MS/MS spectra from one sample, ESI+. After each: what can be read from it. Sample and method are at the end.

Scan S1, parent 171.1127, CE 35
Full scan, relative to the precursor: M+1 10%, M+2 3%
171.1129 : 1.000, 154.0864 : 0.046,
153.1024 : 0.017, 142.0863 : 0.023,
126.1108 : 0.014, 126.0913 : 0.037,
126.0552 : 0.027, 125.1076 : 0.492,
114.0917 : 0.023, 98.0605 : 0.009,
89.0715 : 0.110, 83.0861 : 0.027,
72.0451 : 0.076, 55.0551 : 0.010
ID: The ion is C8H15N2O2+. RT 12.0 min.
Fragment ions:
  72.0451 = C3H6NO+ loss of C5H9NO
  83.0861 = C6H11+ loss of C2H4N2O2
  89.0715 = C3H9N2O+ loss of C5H6O
  114.0917 = C6H12NO+ loss of C2H3NO
  125.1076 = C7H13N2+ loss of CH2O2
  126.0552 = C6H8NO2+ loss of C2H7N
  126.0913 = C7H12NO+ loss of CH3NO
  142.0863 = C7H12NO2+ loss of CH3N
  154.0864 = C8H12NO2+ loss of NH3
  171.1129 = C8H15N2O2+ (precursor)

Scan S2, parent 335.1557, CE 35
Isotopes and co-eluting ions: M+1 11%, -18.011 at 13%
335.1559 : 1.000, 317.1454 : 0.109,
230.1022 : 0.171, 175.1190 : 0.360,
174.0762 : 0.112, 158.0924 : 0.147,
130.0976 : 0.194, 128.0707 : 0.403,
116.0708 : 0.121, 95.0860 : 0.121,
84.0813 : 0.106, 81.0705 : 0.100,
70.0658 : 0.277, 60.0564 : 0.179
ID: C12H23N4O7+; most likely C12H22N4O7 as [M+H]+. No structure assigned. RT 12.0 min.
Fragment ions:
  70.0658 = C4H8N+
  81.0705 = C6H9+
  84.0813 = C5H10N+
  95.0860 = C7H11+
  116.0708 = C5H10NO2+
  128.0707 = C6H10NO2+
  130.0976 = C5H12N3O+
  158.0924 = C6H12N3O2+
  174.0762 = C7H12NO4+
  175.1190 = C6H15N4O2+
  230.1022 = C10H16NO5+
  317.1454 = C12H21N4O6+ loss of H2O
  335.1559 = C12H23N4O7+ (precursor)

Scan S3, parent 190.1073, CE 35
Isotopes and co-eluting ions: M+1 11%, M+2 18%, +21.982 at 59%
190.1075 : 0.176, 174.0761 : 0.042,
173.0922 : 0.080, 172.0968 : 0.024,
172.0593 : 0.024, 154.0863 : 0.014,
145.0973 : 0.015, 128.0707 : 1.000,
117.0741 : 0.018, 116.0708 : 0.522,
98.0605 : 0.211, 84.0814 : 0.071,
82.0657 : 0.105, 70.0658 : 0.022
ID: The ion is C8H16NO4+. RT 12.0 min.
Fragment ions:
  82.0657 = C5H8N+
  84.0814 = C5H10N+
  98.0605 = C5H8NO+ loss of C3H8O3
  116.0708 = C5H10NO2+ loss of C3H6O2
  128.0707 = C6H10NO2+ loss of C2H6O2
  174.0761 = C7H12NO4+ loss of CH4
  190.1075 = C8H16NO4+ (precursor)

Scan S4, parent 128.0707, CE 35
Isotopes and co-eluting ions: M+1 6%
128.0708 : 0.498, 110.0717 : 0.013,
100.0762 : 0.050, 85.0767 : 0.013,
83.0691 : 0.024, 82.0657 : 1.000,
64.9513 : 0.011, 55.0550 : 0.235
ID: The ion is C6H10NO2+. RT 12.0 min.
Fragment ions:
  55.0550 = C4H7+ loss of C2H3NO2
  82.0657 = C5H8N+ loss of CH2O2
  100.0762 = C5H10NO+ loss of CO
  128.0708 = C6H10NO2+ (precursor)
Chance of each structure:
  O=C(O)C1=NCCCC1 as [M+H]+ (0.08)
  Isoguvacine, O=C(O)C1=CCNCC1 as [M+H]+ (0.07)
  O=C(O)C1CCC(O)CN1 as [M+H-H2O]+ (0.04)
  4-Methylene-proline, C=C1CNC(C(=O)O)C1 as [M+H]+ (0.04)
  something else (0.77)

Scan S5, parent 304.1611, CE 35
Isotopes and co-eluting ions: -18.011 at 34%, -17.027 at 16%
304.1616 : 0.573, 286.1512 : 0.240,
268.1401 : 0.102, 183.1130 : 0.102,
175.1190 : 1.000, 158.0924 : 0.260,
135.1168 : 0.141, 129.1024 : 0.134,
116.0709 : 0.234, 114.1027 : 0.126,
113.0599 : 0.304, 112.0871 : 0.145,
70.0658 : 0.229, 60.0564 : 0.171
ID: C11H22N5O5+; most likely C11H21N5O5 as [M+H]+. No structure assigned. Likely class: Carboxylic acids and derivatives. RT 12.0 min.
Fragment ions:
  70.0658 = C4H8N+
  112.0871 = C5H10N3+
  113.0599 = C6H9O2+
  114.1027 = C5H12N3+
  116.0709 = C5H10NO2+
  129.1024 = C6H13N2O+
  158.0924 = C6H12N3O2+
  175.1190 = C6H15N4O2+
  183.1130 = C9H15N2O2+
  268.1401 = C11H18N5O3+ loss of 2 H2O
  286.1512 = C11H20N5O4+ loss of H2O
  304.1616 = C11H22N5O5+ (precursor)
Chance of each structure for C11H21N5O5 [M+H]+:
  gamma-Glutamylarginine, N=C(N)NCCCC(NC(=O)CCC(N)C(=O)O)C(=O)O (0.12)
  something else (0.88)

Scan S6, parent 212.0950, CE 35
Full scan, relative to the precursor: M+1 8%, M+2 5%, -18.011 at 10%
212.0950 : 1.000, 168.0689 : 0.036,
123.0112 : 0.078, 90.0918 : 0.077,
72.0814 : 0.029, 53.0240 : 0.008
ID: The ion is C7H18NO4S+. RT 12.0 min.
Fragment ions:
  72.0814 = C4H10N+
  90.0918 = C4H12NO+
  123.0112 = C3H7O3S+ loss of C4H11NO
  168.0689 = C5H14NO3S+ loss of C2H4O
  212.0950 = C7H18NO4S+ (precursor)

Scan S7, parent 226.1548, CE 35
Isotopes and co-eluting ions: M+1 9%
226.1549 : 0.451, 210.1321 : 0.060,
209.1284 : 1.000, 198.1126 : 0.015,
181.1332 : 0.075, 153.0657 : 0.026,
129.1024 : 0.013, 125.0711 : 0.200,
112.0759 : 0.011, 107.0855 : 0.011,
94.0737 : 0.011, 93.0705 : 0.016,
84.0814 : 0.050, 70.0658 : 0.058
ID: C11H20N3O2+; most likely C11H19N3O2 as [M+H]+. No structure assigned. Likely class: Carboxylic acids and derivatives. RT 12.0 min.
Fragment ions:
  70.0658 = C4H8N+
  84.0814 = C5H10N+
  125.0711 = C6H9N2O+
  181.1332 = C10H17N2O+ loss of CH3NO
  209.1284 = C11H17N2O2+ loss of NH3
  226.1549 = C11H20N3O2+ (precursor)
Chance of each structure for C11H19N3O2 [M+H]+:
  NCCCCC1NC(=O)C2CCCN2C1=O (0.40)
  something else (0.60)

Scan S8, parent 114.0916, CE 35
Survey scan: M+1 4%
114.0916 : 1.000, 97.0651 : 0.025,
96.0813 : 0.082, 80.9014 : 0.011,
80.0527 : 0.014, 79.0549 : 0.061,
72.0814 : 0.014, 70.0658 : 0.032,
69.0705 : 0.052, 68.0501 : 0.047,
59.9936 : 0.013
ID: The ion is C6H12NO+. RT 12.1 min.
Fragment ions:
  68.0501 = C4H6N+ loss of C2H6O
  69.0705 = C5H9+ loss of CH3NO
  70.0658 = C4H8N+ loss of C2H4O
  72.0814 = C4H10N+ loss of C2H2O
  79.0549 = C6H7+ loss of H2O + NH3
  96.0813 = C6H10N+ loss of H2O
  97.0651 = C6H9O+ loss of NH3
  114.0916 = C6H12NO+ (precursor)

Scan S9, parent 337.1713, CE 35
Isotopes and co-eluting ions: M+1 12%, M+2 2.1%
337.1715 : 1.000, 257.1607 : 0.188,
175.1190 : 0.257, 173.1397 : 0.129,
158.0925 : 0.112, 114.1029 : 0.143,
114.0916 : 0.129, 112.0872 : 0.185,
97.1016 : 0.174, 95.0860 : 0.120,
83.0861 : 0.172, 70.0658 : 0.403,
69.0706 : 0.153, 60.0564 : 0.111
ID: Best ion formula, uncertain: C12H25N4O7+. RT 12.1 min.
Fragment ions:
  69.0706 = C5H9+
  70.0658 = C4H8N+
  83.0861 = C6H11+
  95.0860 = C7H11+
  97.1016 = C7H13+
  112.0872 = C5H10N3+
  114.0916 = C6H12NO+
  114.1029 = C5H12N3+
  158.0925 = C6H12N3O2+
  173.1397 = C7H17N4O+
  175.1190 = C6H15N4O2+
  257.1607 = C11H21N4O3+ loss of CH4O4
  337.1715 = C12H25N4O7+ (precursor)
Chance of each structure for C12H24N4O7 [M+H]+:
  N2-Fructopyranosylarginine, N=C(N)NCCCC(NCC1(O)OCC(O)C(O)C1O)C(=O)O (0.08)
  NC(N)=NCCCC(NCC(=O)C(O)C(O)C(O)CO)C(=O)O (0.07)
  something else (0.85)

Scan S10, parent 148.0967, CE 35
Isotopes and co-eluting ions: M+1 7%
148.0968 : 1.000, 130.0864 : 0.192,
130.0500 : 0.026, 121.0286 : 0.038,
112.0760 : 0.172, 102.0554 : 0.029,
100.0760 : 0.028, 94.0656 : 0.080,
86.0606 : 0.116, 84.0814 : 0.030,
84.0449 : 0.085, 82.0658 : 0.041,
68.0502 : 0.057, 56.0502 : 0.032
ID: The ion is C6H14NO3+. RT 12.1 min.
Fragment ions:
  56.0502 = C3H6N+ loss of C3H8O3
  68.0502 = C4H6N+ loss of C2H8O3
  82.0658 = C5H8N+ loss of CH6O3
  84.0449 = C4H6NO+ loss of C2H8O2
  84.0814 = C5H10N+ loss of CH2O2 + H2O
  86.0606 = C4H8NO+ loss of C2H6O2
  94.0656 = C6H8N+ loss of 3 H2O
  100.0760 = C5H10NO+ loss of CH4O2
  102.0554 = C4H8NO2+ loss of C2H6O
  112.0760 = C6H10NO+ loss of 2 H2O
  130.0864 = C6H12NO2+ loss of H2O
  148.0968 = C6H14NO3+ (precursor)

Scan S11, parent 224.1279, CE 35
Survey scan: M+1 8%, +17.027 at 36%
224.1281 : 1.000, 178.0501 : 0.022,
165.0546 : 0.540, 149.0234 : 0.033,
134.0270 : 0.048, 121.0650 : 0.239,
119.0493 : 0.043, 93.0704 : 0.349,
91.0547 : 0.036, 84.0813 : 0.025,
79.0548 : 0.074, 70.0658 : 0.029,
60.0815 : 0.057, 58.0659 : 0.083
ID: The ion is C12H18NO3+. RT 12.1 min.
Fragment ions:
  58.0659 = C3H8N+
  60.0815 = C3H10N+
  70.0658 = C4H8N+
  79.0548 = C6H7+
  84.0813 = C5H10N+
  91.0547 = C7H7+
  93.0704 = C7H9+
  119.0493 = C8H7O+
  121.0650 = C8H9O+
  165.0546 = C9H9O3+ loss of C3H9N
  224.1281 = C12H18NO3+ (precursor)
Chance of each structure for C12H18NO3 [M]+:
  tyrosine betaine, C[N+](C)(C)C(Cc1ccc(O)cc1)C(=O)O (0.10)
  C[N+](C)(C)CC(OC(=O)O)c1ccccc1 (in silico) (0.05)
  something else (0.85)

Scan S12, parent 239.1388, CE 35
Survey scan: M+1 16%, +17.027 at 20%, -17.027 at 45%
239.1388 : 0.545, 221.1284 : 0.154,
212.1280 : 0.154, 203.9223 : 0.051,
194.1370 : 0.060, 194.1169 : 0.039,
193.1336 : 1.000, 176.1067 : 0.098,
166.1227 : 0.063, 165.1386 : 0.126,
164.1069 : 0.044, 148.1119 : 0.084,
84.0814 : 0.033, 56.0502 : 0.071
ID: The ion is C12H19N2O3+. RT 12.1 min.
Fragment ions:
  56.0502 = C3H6N+
  148.1119 = C10H14N+ loss of C2H5NO3
  164.1069 = C10H14NO+ loss of C2H5NO2
  165.1386 = C10H17N2+ loss of C2H2O3
  166.1227 = C10H16NO+ loss of C2H3NO2
  176.1067 = C11H14NO+ loss of CH5NO2
  193.1336 = C11H17N2O+ loss of CH2O2
  212.1280 = C11H18NO3+ loss of HCN
  221.1284 = C12H17N2O2+ loss of H2O
  239.1388 = C12H19N2O3+ (precursor)

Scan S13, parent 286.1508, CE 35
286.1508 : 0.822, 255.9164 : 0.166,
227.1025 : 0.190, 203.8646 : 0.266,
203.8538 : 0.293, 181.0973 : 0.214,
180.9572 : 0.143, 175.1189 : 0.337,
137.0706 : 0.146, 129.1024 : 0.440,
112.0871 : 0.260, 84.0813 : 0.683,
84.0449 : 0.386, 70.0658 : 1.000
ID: The ion is C11H20N5O4+. Another ion of the same compound would help confirm this. RT 12.1 min.
Fragment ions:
  70.0658 = C4H8N+
  84.0449 = C4H6NO+
  84.0813 = C5H10N+
  112.0871 = C5H10N3+
  129.1024 = C6H13N2O+
  137.0706 = C7H9N2O+
  175.1189 = C6H15N4O2+
  181.0973 = C9H13N2O2+
  227.1025 = C10H15N2O4+ loss of CH5N3
  286.1508 = C11H20N5O4+ (precursor)

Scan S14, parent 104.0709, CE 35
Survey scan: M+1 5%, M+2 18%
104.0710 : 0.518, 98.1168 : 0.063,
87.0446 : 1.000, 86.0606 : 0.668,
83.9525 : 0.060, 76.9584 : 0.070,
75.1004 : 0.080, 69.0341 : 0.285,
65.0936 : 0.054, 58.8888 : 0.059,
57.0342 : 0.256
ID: C4H10NO2+; most likely C4H9NO2 as [M+H]+. No structure assigned. RT 12.1 min.
Fragment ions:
  57.0342 = C3H5O+ loss of CH5NO
  69.0341 = C4H5O+ loss of H2O + NH3
  86.0606 = C4H8NO+ loss of H2O
  87.0446 = C4H7O2+ loss of NH3
  104.0710 = C4H10NO2+ (precursor)
Chance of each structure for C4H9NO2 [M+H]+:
  gamma-Aminobutyric acid, NCCCC(=O)O (0.40)
  something else (0.60)

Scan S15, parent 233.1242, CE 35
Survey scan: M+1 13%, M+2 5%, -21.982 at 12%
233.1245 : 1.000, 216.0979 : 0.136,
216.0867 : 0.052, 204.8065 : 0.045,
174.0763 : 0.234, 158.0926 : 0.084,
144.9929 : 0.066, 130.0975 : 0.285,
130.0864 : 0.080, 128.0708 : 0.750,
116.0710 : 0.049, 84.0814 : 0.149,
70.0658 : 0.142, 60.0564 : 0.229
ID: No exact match. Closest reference: Octopine, CC(NC(CCCN=C(N)N)C(=O)O)C(=O)O ([M+H]+ 247.1401), shifted by -14.0157 (-CH2). So [M+H]+ of C8H16N4O4. Most simply one CH2 fewer (demethylated form or lower homolog), position undetermined. Treat the relationship as a lead only. RT 12.1 min.
Fragment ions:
  70.0658 = C4H8N+
  84.0814 = C5H10N+
  116.0710 = C5H10NO2+
  128.0708 = C6H10NO2+
  130.0864 = C6H12NO2+
  130.0975 = C5H12N3O+
  158.0926 = C6H12N3O2+ loss of C2H5NO2
  174.0763 = C7H12NO4+ loss of CH5N3
  216.0979 = C8H14N3O4+ loss of NH3
  233.1245 = C8H17N4O4+ (precursor)

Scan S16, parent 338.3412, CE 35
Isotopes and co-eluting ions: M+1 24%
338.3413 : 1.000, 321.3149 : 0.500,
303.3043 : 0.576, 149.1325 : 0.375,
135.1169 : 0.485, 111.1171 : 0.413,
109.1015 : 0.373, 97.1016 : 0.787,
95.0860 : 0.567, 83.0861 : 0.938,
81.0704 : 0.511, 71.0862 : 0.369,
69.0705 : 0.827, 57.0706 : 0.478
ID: FA 22:1 amide, C22H43NO, [M+H]+ (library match). RT 12.1 min.
Fragment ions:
  57.0706 = C4H9+
  69.0705 = C5H9+
  71.0862 = C5H11+
  81.0704 = C6H9+
  83.0861 = C6H11+
  95.0860 = C7H11+
  97.1016 = C7H13+
  109.1015 = C8H13+
  111.1171 = C8H15+
  135.1169 = C10H15+
  149.1325 = C11H17+
  303.3043 = C22H39+ loss of H2O + NH3
  321.3149 = C22H41O+ loss of NH3
  338.3413 = C22H44NO+ (precursor)

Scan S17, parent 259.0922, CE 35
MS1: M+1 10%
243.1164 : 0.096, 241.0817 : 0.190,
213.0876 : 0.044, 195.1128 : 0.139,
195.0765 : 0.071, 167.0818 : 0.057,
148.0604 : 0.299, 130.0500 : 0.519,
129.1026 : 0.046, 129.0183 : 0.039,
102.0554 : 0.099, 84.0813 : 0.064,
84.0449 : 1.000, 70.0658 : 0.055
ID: The ion is C10H15N2O6+. Likely class: Carboxylic acids and derivatives. May be an in-source fragment. RT 12.1 min.
Fragment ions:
  70.0658 = C4H8N+
  84.0449 = C4H6NO+
  84.0813 = C5H10N+
  102.0554 = C4H8NO2+
  129.1026 = C6H13N2O+
  130.0500 = C5H8NO3+
  148.0604 = C5H10NO4+
  167.0818 = C8H11N2O2+ loss of C2H4O4
  195.0765 = C9H11N2O3+ loss of CH2O2 + H2O
  213.0876 = C9H13N2O4+ loss of CH2O2
  241.0817 = C10H13N2O5+ loss of H2O

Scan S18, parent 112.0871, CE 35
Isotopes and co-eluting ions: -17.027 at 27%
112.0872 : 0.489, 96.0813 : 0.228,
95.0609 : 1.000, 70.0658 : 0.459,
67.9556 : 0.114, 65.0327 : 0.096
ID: C5H10N3+; most likely C5H9N3 as [M+H]+. No structure assigned. RT 12.1 min.
Fragment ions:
  70.0658 = C4H8N+ loss of CH2N2
  95.0609 = C5H7N2+ loss of NH3
  112.0872 = C5H10N3+ (precursor)
Chance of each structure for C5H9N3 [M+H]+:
  Histamine, NCCc1c[nH]cn1 (0.40)
  something else (0.60)

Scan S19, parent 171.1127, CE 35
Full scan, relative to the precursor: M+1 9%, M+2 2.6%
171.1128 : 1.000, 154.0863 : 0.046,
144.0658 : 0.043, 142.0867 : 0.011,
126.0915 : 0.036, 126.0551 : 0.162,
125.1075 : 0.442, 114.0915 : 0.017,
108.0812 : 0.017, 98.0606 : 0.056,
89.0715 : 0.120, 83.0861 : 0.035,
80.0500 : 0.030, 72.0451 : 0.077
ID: C8H15N2O2+; most likely C8H14N2O2 as [M+H]+. No structure assigned. RT 12.2 min.
Fragment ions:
  72.0451 = C3H6NO+ loss of C5H9NO
  80.0500 = C5H6N+ loss of C3H9NO2
  83.0861 = C6H11+ loss of C2H4N2O2
  89.0715 = C3H9N2O+ loss of C5H6O
  98.0606 = C5H8NO+ loss of C3H7NO
  125.1075 = C7H13N2+ loss of CH2O2
  126.0551 = C6H8NO2+ loss of C2H7N
  126.0915 = C7H12NO+ loss of CH3NO
  154.0863 = C8H12NO2+ loss of NH3
  171.1128 = C8H15N2O2+ (precursor)

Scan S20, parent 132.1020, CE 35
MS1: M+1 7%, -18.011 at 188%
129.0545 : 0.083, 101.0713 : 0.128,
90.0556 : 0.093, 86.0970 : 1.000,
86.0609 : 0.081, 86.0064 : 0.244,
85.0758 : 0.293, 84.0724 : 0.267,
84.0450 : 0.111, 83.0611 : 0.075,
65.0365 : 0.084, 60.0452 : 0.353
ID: The ion is C6H14NO2+. RT 12.2 min.
Fragment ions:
  60.0452 = C2H6NO+ loss of C4H8O
  84.0450 = C4H6NO+ loss of C2H8O
  86.0609 = C4H8NO+ loss of C2H6O
  86.0970 = C5H12N+ loss of CH2O2
  90.0556 = C3H8NO2+ loss of C3H6
Chance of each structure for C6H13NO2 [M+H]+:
  Leucine, CC(C)CC(N)C(=O)O (0.13)
  Isoleucine, CCC(C)C(N)C(=O)O (0.04)
  something else (0.83)

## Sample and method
Organism or sample type: Bacteroides thetaiotaomicron
MS platform: Thermo Q-Exactive HF
Sample: time: 24 h; method: HILIC-HRMS; strain: ATCC 29148; material: microbial cells; treatment: 13C-labelled inulin tracer
Study: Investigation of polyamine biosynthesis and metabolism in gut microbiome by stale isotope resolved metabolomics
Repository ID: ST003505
